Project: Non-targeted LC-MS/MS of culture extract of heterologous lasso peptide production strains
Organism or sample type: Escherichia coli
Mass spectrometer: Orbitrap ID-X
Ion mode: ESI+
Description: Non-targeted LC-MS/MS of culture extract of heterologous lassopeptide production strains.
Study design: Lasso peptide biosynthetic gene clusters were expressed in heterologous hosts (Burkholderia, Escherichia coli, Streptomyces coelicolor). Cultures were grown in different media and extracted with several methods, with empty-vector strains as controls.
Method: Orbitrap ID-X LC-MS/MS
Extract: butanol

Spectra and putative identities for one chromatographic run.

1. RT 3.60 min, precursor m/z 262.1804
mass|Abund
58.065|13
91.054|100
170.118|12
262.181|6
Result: The ion is C16H24NO2+. Confidence 0.99.
Annotated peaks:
  262.181 precursor
  170.118 C9H16NO2+ loss of C7H8
  91.054 C7H7+ loss of C9H17NO2
  58.065 C3H8N+

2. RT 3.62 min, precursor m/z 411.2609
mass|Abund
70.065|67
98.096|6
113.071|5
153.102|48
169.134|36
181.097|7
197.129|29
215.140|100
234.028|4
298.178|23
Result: Likely formula C20H34N4O5 ([M+H]+, ion C20H35N4O5+). Likely class: Polypeptides. Confidence 0.98.
Annotated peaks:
  215.140 C10H19N2O3+ loss of C10H16N2O2
  197.129 C10H17N2O2+
  181.097 C9H13N2O2+
  169.134 C9H17N2O+
  153.102 C8H13N2O+
  113.071 C5H9N2O+
  98.096 C6H12N+
  70.065 C4H8N+

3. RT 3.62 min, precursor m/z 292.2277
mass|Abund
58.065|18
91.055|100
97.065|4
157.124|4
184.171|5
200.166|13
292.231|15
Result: Likely formula C18H30NO2 ([M]+, ion C18H30NO2+). Likely class: Benzene and substituted derivatives. Confidence 0.91.
Ranked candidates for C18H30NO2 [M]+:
  C[N+](C)(CCCCCCCCC(=O)O)Cc1ccccc1 (in silico): 0.13
  not listed: 0.87
Annotated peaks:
  97.065 C6H9O+ loss of C12H21NO
  91.055 C7H7+
  58.065 C3H8N+

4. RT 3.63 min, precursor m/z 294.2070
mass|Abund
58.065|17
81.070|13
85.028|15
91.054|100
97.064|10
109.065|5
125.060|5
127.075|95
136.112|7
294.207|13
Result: Likely formula C17H28NO3 ([M]+, ion C17H28NO3+). Confidence 0.75.
Annotated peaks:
  294.207 precursor
  136.112 C9H14N+ loss of C8H14O3
  127.075 C7H11O2+ loss of C10H17NO
  125.060 C7H9O2+ loss of C10H19NO
  109.065 C7H9O+ loss of C10H19NO2
  97.064 C6H9O+ loss of C11H19NO2
  91.054 C7H7+
  85.028 C4H5O2+
  81.070 C6H9+
  58.065 C3H8N+

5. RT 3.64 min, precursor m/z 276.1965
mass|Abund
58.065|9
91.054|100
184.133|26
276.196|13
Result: The ion is C17H26NO2+. Likely class: Benzene and substituted derivatives. Confidence 0.98.
Annotated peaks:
  276.196 precursor
  184.133 C10H18NO2+ loss of C7H8
  91.054 C7H7+ loss of C10H19NO2
  58.065 C3H8N+

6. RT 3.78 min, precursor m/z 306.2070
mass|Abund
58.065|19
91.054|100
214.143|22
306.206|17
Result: Formula only (level 4): C18H27NO3, [M+H]+.
Annotated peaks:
  306.206 precursor
  214.143 C11H20NO3+ loss of C7H8
  91.054 C7H7+
  58.065 C3H8N+

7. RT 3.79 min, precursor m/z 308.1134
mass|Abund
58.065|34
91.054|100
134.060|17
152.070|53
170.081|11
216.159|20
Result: C15H18NO6+ fits the precursor and fragments; [M+H]+ of C15H17NO6. Structure not assigned.
Annotated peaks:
  170.081 C8H12NO3+ loss of C7H6O3
  152.070 C8H10NO2+ loss of C7H8O4
  134.060 C8H8NO+ loss of C7H10O5
  91.054 C7H7+
  58.065 C3H8N+

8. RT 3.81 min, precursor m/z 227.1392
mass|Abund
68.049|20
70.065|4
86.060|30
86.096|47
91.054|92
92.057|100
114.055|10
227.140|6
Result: Likely formula C11H18N2O3 ([M+H]+, ion C11H19N2O3+). Likely class: Carboxylic acids and derivatives. Confidence 0.98.
Ranked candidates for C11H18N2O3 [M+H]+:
  CC(C)CC1NC(=O)C2C(O)CCN2C1=O: 0.16
  cyclo(L-Leu-L-4-Hyp), CC(C)CC1NC(=O)C2CC(O)CN2C1=O: 0.09
  not listed: 0.75
Annotated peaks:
  227.140 precursor
  114.055 C5H8NO2+ loss of C6H11NO
  91.054 C7H7+ loss of C4H12N2O3
  86.096 C5H12N+ loss of C6H7NO3
  86.060 C4H8NO+ loss of C7H11NO2
  70.065 C4H8N+ loss of C7H11NO3
  68.049 C4H6N+ loss of C7H13NO3

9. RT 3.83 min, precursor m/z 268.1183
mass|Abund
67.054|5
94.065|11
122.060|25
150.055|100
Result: The ion is C13H18NO5+. Confidence 1.00.
Annotated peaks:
  150.055 C8H8NO2+ loss of C5H10O3
  122.060 C7H8NO+ loss of C6H10O4
  94.065 C6H8N+ loss of C7H10O5
  67.054 C5H7+

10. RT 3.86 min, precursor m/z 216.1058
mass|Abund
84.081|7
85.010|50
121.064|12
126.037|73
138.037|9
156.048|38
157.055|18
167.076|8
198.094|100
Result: Likely formula C10H17NO2S ([M+H]+, ion C10H18NO2S+). Likely class: Azoles. Confidence 0.99.
Annotated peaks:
  198.094 C10H16NOS+ loss of H2O
  156.048 C7H10NOS+ loss of C3H8O
  138.037 C7H8NS+ loss of C3H10O2
  126.037 C6H8NS+ loss of C4H10O2
  121.064 C8H9O+ loss of C2H9NOS
  85.010 C4H5S+ loss of C6H13NO2
  84.081 C5H10N+ loss of C5H8O2S

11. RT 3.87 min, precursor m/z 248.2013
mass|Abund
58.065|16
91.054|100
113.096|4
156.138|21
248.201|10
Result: Likely formula C16H26NO ([M]+, ion C16H26NO+). Likely class: Benzene and substituted derivatives. Confidence 0.86.
Ranked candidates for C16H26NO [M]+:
  CC(=O)CCCCC[N+](C)(C)Cc1ccccc1 (in silico): 0.23
  not listed: 0.77
Annotated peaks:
  248.201 precursor
  156.138 C9H18NO+ loss of C7H8
  113.096 C7H13O+ loss of C9H13N
  91.054 C7H7+ loss of C9H19NO
  58.065 C3H8N+ loss of C13H18O

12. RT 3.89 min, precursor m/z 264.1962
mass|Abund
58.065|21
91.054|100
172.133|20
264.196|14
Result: Likely formula C16H26NO2 ([M]+, ion C16H26NO2+). Likely class: Benzene and substituted derivatives. Confidence 0.91.
Ranked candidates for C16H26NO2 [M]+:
  C[N+](C)(CCCCCCC(=O)O)Cc1ccccc1 (in silico): 0.18
  not listed: 0.82
Annotated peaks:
  264.196 precursor
  172.133 C9H18NO2+ loss of C7H8
  91.054 C7H7+ loss of C9H19NO2
  58.065 C3H8N+

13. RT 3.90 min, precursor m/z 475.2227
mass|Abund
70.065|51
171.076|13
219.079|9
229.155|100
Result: The ion is C20H35N4O7S+. Confidence 1.00.
Annotated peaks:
  229.155 C11H21N2O3+
  219.079 C8H15N2O3S+
  171.076 C7H11N2O3+
  70.065 C4H8N+

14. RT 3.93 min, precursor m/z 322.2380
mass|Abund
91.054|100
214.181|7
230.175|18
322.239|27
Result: The ion is C19H32NO3+. Confidence 1.00.
Annotated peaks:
  322.239 precursor
  230.175 C12H24NO3+ loss of C7H8
  214.181 C12H24NO2+ loss of C7H8O
  91.054 C7H7+

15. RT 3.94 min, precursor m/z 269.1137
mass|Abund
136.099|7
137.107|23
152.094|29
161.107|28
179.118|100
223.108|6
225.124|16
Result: Likely formula C12H16N2O5 ([M+H]+, ion C12H17N2O5+). Confidence 0.92.
Annotated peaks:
  225.124 C11H17N2O3+ loss of CO2
  223.108 C11H15N2O3+ loss of CH2O2
  179.118 C10H15N2O+ loss of C2H2O4
  161.107 C10H13N2+ loss of C2H4O5
  152.094 C8H12N2O+•
  137.107 C8H13N2+ loss of C4H4O5

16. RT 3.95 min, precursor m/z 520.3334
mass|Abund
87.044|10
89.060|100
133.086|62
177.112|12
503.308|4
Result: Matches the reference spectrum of undecaethylene glycol. Formula C22H46O12, ion [M+NH4]+, structure OCCOCCOCCOCCOCCOCCOCCOCCOCCOCCOCCO. Belongs to Organic oxygen compounds > Organooxygen compounds.
Annotated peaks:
  177.112 C8H17O4+ (piece *CCOCCOCCOCCO)
  133.086 C6H13O3+ (piece *CCOCCOCCO)
  89.060 C4H9O2+ (piece *CCOCCO)
  87.044 C4H7O2+

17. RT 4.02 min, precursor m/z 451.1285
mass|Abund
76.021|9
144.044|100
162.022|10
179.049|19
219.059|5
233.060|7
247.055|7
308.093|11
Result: Likely formula C19H22N4O7S ([M+H]+, ion C19H23N4O7S+). Likely class: Carboxylic acids and derivatives. Confidence 0.98.
Ranked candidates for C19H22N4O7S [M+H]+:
  NC(CCC(=O)NC(CSC(=O)c1c[nH]c2ccccc12)C(=O)NCC(=O)O)C(=O)O (in silico): 0.12
  O=C(O)CNC(=O)C(CS)NC(=O)CCC(NC(=O)c1c[nH]c2ccccc12)C(=O)O (in silico): 0.08
  not listed: 0.80
Annotated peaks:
  247.055 C8H11N2O7+
  233.060 C16H9O2+
  219.059 C11H11N2OS+
  162.022 C5H8NO3S+
  144.044 C9H6NO+
  76.021 C2H6NS+

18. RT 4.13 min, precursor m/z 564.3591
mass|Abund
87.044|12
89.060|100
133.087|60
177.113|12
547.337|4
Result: C24H50O13, seen as [M+NH4]+; assigned to dodecaethylene glycol, OCCOCCOCCOCCOCCOCCOCCOCCOCCOCCOCCOCCO. Likely class: Organooxygen compounds. Confidence 0.97.
Ranked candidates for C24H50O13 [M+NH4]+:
  dodecaethylene glycol, OCCOCCOCCOCCOCCOCCOCCOCCOCCOCCOCCOCCO: 0.97
  not listed: 0.03
Annotated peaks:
  133.087 C6H13O3+ (piece *CCOCCOCCO)
  89.060 C4H9O2+ (piece *CCOCCO)
  87.044 C4H7O2+

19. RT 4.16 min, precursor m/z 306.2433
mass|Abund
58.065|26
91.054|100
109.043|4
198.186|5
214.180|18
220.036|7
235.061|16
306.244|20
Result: Likely formula C19H32NO2 ([M]+, ion C19H32NO2+). Likely class: Benzene and substituted derivatives. Confidence 0.95.
Ranked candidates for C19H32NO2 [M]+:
  C[N+](C)(CCCCCCCCCC(=O)O)Cc1ccccc1 (in silico): 0.21
  not listed: 0.79
Annotated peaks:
  306.244 precursor
  214.180 C12H24NO2+ loss of C7H8
  198.186 C12H24NO+ loss of C7H8O
  91.054 C7H7+
  58.065 C3H8N+

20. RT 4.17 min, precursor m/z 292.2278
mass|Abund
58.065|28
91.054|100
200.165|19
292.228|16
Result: Likely formula C18H30NO2 ([M]+, ion C18H30NO2+). Likely class: Benzene and substituted derivatives. Confidence 0.92.
Ranked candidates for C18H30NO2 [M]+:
  C[N+](C)(CCCCCCCCC(=O)O)Cc1ccccc1 (in silico): 0.13
  not listed: 0.87
Annotated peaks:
  292.228 precursor
  200.165 C11H22NO2+ loss of C7H8
  91.054 C7H7+
  58.065 C3H8N+

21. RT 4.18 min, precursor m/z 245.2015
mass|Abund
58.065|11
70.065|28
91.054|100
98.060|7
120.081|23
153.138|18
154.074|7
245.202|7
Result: The ion is C16H25N2+. Confidence 0.99.
Annotated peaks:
  245.202 precursor
  153.138 C9H17N2+ loss of C7H8
  120.081 C8H10N+ loss of C8H15N
  91.054 C7H7+ loss of C9H18N2
  70.065 C4H8N+ loss of C12H17N
  58.065 C3H8N+ loss of C13H17N

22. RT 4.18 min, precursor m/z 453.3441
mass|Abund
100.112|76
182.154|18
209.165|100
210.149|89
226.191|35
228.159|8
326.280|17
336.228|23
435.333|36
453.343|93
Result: The ion is C24H45N4O4+. Likely class: Lactams. Confidence 1.00.
Annotated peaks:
  453.343 precursor
  435.333 C24H43N4O3+ loss of H2O
  336.228 C18H30N3O3+ loss of C6H15NO
  326.280 C18H36N3O2+ loss of C6H9NO2
  228.159 C12H22NO3+
  226.191 C12H24N3O+
  210.149 C12H20NO2+
  209.165 C12H21N2O+
  182.154 C11H20NO+
  100.112 C6H14N+

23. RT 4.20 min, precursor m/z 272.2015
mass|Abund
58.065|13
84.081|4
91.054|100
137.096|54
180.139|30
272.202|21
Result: The ion is C18H26NO+. Likely class: Benzene and substituted derivatives. Confidence 0.99.
Annotated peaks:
  272.202 precursor
  180.139 C11H18NO+ loss of C7H8
  137.096 C9H13O+ loss of C9H13N
  91.054 C7H7+ loss of C11H19NO
  84.081 C5H10N+ loss of C13H16O
  58.065 C3H8N+

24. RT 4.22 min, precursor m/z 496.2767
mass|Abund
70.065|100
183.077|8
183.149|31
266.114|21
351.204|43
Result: Likely formula C23H37N5O7 ([M+H]+, ion C23H38N5O7+). Likely class: Polypeptides. Confidence 0.94.
Ranked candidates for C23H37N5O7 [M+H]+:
  CCC(C)C(NC(=O)C1CCCN1C(=O)CNC(=O)C1CCC(=O)N1)C(=O)NC(C(=O)O)C(C)C (in silico): 0.08
  CC(C)CC(NC(=O)C1CCCN1C(=O)CNC(=O)C1CCC(=O)N1)C(=O)NC(C(=O)O)C(C)C (in silico): 0.06
  not listed: 0.86
Annotated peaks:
  351.204 C19H29NO5+•
  266.114 C14H18O5+•
  183.149 C10H19N2O+
  183.077 C8H11N2O3+
  70.065 C4H8N+

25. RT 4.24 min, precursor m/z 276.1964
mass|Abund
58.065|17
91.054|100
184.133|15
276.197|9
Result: The ion is C17H26NO2+. Likely class: Benzene and substituted derivatives. Confidence 0.98.
Annotated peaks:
  276.197 precursor
  184.133 C10H18NO2+ loss of C7H8
  91.054 C7H7+ loss of C10H19NO2
  58.065 C3H8N+

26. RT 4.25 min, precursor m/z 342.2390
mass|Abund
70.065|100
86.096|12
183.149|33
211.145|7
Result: diprotin A, CCC(C)C(N)C(=O)N1CCCC1C(=O)NC(C(=O)O)C(C)CC or a close isomer (C17H31N3O4, [M+H]+). Likely class: Carboxylic acids and derivatives. Confidence 0.95.
Ranked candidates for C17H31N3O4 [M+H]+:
  diprotin A, CCC(C)C(N)C(=O)N1CCCC1C(=O)NC(C(=O)O)C(C)CC: 0.39
  Ile-Pro-Leu, CCC(C)C(N)C(=O)N1CCCC1C(=O)NC(CC(C)C)C(=O)O: 0.04
  Leu-Pro-Ile, CCC(C)C(NC(=O)C1CCCN1C(=O)C(N)CC(C)C)C(=O)O: 0.03
  not listed: 0.54
Annotated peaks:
  183.149 C10H19N2O+ loss of C7H13NO3
  86.096 C5H12N+
  70.065 C4H8N+

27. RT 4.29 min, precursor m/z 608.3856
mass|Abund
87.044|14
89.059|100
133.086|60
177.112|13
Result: [M+NH4]+ of C26H54O14. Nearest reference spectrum HO-PEG13-OH, OCCOCCOCCOCCOCCOCCOCCOCCOCCOCCOCCOCCOCCO; the fit is partial, so an isomer is as likely.
Annotated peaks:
  177.112 C8H17O4+
  133.086 C6H13O3+
  89.059 C4H9O2+
  87.044 C4H7O2+

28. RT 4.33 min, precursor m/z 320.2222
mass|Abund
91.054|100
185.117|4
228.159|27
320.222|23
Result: The ion is C19H30NO3+. Confidence 1.00.
Annotated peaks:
  320.222 precursor
  228.159 C12H22NO3+ loss of C7H8
  185.117 C10H17O3+ loss of C9H13N
  91.054 C7H7+

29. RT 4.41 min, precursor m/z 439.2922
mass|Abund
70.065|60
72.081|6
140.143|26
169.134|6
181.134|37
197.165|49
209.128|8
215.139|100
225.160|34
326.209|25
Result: Likely formula C22H38N4O5 ([M+H]+, ion C22H39N4O5+). Likely class: Carboxylic acids and derivatives. Confidence 0.94.
Annotated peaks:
  326.209 C18H30O5+•
  225.160 C12H21N2O2+
  215.139 C10H19N2O3+
  209.128 C11H17N2O2+
  197.165 C11H21N2O+
  181.134 C10H17N2O+
  169.134 C9H17N2O+
  140.143 C9H18N+
  72.081 C4H10N+
  70.065 C4H8N+

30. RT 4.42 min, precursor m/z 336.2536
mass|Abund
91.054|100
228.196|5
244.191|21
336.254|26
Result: The ion is C20H34NO3+. Confidence 1.00.
Annotated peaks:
  336.254 precursor
  244.191 C13H26NO3+ loss of C7H8
  228.196 C13H26NO2+ loss of C7H8O
  91.054 C7H7+

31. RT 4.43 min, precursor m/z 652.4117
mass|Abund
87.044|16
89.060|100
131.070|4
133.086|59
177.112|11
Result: Formula C28H58O15, ion [M+NH4]+. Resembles HO-PEG14-OH (OCCOCCOCCOCCOCCOCCOCCOCCOCCOCCOCCOCCOCCOCCO) but not peak for peak; possibly an isomer.
Annotated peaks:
  177.112 C8H17O4+
  133.086 C6H13O3+
  131.070 C6H11O3+
  89.060 C4H9O2+
  87.044 C4H7O2+

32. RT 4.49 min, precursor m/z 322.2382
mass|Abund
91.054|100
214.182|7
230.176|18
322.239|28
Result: The ion is C19H32NO3+. Confidence 1.00.
Annotated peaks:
  322.239 precursor
  230.176 C12H24NO3+ loss of C7H8
  91.054 C7H7+

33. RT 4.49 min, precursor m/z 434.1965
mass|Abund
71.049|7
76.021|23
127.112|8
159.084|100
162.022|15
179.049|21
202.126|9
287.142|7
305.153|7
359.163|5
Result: Likely formula C18H31N3O7S ([M+H]+, ion C18H32N3O7S+). Likely class: Carboxylic acids and derivatives. Confidence 0.96.
Ranked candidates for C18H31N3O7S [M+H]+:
  CCCCCC(=O)CCSCC(NC(=O)CCC(N)C(=O)O)C(=O)NCC(=O)O (in silico): 0.21
  not listed: 0.79
Annotated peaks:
  359.163 C16H27N2O5S+ loss of C2H5NO2
  305.153 C13H25N2O4S+ loss of C5H7NO3
  287.142 C13H23N2O3S+ loss of C5H9NO4
  202.126 C10H20NOS+
  162.022 C5H8NO3S+
  159.084 C8H15OS+
  127.112 C8H15O+
  76.021 C2H6NS+
  71.049 C4H7O+

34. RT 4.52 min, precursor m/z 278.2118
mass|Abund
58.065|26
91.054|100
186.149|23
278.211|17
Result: Likely formula C17H28NO2 ([M]+, ion C17H28NO2+). Likely class: Benzene and substituted derivatives. Confidence 0.91.
Ranked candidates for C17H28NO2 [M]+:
  C[N+](C)(CCCCCCCC(=O)O)Cc1ccccc1 (in silico): 0.24
  not listed: 0.76
Annotated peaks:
  278.211 precursor
  186.149 C10H20NO2+ loss of C7H8
  91.054 C7H7+ loss of C10H21NO2
  58.065 C3H8N+

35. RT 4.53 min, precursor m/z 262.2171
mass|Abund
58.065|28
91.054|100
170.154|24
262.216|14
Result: The ion is C17H28NO+. Likely class: Benzene and substituted derivatives. Confidence 0.97.
Ranked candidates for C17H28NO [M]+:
  CC(=O)CCCCCC[N+](C)(C)Cc1ccccc1 (in silico): 0.10
  CCCCCCC(=O)C[N+](C)(C)Cc1ccccc1 (in silico): 0.06
  not listed: 0.84
Annotated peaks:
  262.216 precursor
  170.154 C10H20NO+ loss of C7H8
  91.054 C7H7+ loss of C10H21NO
  58.065 C3H8N+

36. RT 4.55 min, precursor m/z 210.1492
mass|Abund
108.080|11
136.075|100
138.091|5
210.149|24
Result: The ion is C12H20NO2+. Likely class: Pyridines and derivatives. Confidence 1.00.
Annotated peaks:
  210.149 precursor
  138.091 C8H12NO+ loss of C4H8O
  136.075 C8H10NO+ loss of C4H10O
  108.080 C7H10N+ loss of C5H10O2

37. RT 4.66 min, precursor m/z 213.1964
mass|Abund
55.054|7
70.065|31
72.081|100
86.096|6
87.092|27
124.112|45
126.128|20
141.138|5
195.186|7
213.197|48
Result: Likely formula C12H24N2O ([M+H]+, ion C12H25N2O+). Confidence 0.84.
Annotated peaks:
  213.197 precursor
  195.186 C12H23N2+ loss of H2O
  141.138 C8H17N2+ loss of C4H8O
  126.128 C8H16N+ loss of C4H9NO
  124.112 C8H14N+ loss of C4H11NO
  87.092 C4H11N2+ loss of C8H14O
  86.096 C5H12N+ loss of C7H13NO
  72.081 C4H10N+ loss of C8H15NO
  70.065 C4H8N+ loss of C8H17NO
  55.054 C4H7+ loss of C8H18N2O

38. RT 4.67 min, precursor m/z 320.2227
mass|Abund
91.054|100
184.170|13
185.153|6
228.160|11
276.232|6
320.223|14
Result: The ion is C19H30NO3+. Confidence 0.99.
Annotated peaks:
  320.223 precursor
  276.232 C18H30NO+ loss of CO2
  228.160 C12H22NO3+ loss of C7H8
  185.153 C11H21O2+ loss of C8H9NO
  184.170 C11H22NO+ loss of C8H8O2
  91.054 C7H7+
